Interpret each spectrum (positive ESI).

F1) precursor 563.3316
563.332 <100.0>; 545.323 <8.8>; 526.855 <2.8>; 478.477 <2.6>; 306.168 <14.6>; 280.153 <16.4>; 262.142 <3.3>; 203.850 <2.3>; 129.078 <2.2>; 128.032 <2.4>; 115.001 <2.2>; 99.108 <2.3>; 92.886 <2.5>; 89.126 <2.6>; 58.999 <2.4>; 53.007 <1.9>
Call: C28H48N2NaO8+; most likely C28H48N2O8 as [M+Na]+. No structure assigned. Another ion of the same compound would help confirm this. Elutes at 958 s.
Fragment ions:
- m/z 115.001 C2H4NaO4+
- m/z 128.032 C3H7NNaO3+
- m/z 262.142 C13H21NNaO3+
- m/z 280.153 C13H23NNaO4+
- m/z 306.168 C15H25NNaO4+
- m/z 545.323 C28H46N2NaO7+ (H2O lost)
- m/z 563.332 C28H48N2NaO8+ precursor

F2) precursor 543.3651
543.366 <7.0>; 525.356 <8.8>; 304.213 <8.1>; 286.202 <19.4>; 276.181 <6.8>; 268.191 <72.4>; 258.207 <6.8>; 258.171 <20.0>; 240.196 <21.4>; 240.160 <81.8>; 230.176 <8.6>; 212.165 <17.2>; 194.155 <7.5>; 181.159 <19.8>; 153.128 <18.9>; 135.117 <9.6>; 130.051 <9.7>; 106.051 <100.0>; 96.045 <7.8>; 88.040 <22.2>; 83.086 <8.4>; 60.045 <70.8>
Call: C28H51N2O8+; most likely C28H50N2O8 as [M+H]+. No structure assigned. Elutes at 971 s.
Chance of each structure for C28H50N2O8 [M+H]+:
- Serratamolide C, CCCCCCCCCC1CC(=O)NC(CO)C(=O)OC(CCCCCCC)CC(=O)NC(CO)C(=O)O1 0.47
- not listed 0.53
Fragment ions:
- m/z 60.045 C2H6NO+
- m/z 83.086 C6H11+
- m/z 88.040 C3H6NO2+
- m/z 96.045 C5H6NO+
- m/z 106.051 C3H8NO3+
- m/z 130.051 C5H8NO3+
- m/z 135.117 C10H15+
- m/z 153.128 C10H17O+
- m/z 181.159 C12H21O+
- m/z 194.155 C12H20NO+
- m/z 212.165 C12H22NO2+
- m/z 230.176 C12H24NO3+
- m/z 240.160 C13H22NO3+
- m/z 240.196 C14H26NO2+
- m/z 258.171 C13H24NO4+
- m/z 258.207 C14H28NO3+
- m/z 268.191 C15H26NO3+
- m/z 276.181 C13H26NO5+
- m/z 286.202 C15H28NO4+
- m/z 304.213 C15H30NO5+
- m/z 525.356 C28H49N2O7+ (H2O lost)
- m/z 543.366 C28H51N2O8+ precursor

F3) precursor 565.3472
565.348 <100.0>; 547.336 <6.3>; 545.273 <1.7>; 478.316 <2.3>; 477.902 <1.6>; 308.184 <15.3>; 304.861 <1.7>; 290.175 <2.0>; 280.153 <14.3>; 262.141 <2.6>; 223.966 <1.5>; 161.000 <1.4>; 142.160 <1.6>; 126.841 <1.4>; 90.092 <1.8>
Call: C28H50N2NaO8+; most likely C28H50N2O8 as [M+Na]+. No structure assigned. Elutes at 972 s.
Chance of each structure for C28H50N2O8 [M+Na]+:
- Serratamolide C, CCCCCCCCCC1CC(=O)NC(CO)C(=O)OC(CCCCCCC)CC(=O)NC(CO)C(=O)O1 0.28
- not listed 0.72
Fragment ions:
- m/z 90.092 C4H12NO+
- m/z 142.160 C9H20N+
- m/z 280.153 C13H23NNaO4+
- m/z 290.175 C15H25NNaO3+
- m/z 308.184 C15H27NNaO4+
- m/z 478.316 C25H45NNaO6+ (C3H5NO2 lost)
- m/z 547.336 C28H48N2NaO7+ (H2O lost)
- m/z 565.348 C28H50N2NaO8+ precursor

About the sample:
Source: Erwinia endophytica
MS platform: Q Exactive
Preparation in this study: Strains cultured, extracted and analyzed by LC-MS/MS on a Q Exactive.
Strain: BSTT30
Study: Tiny Earth JGI strains Batch 1
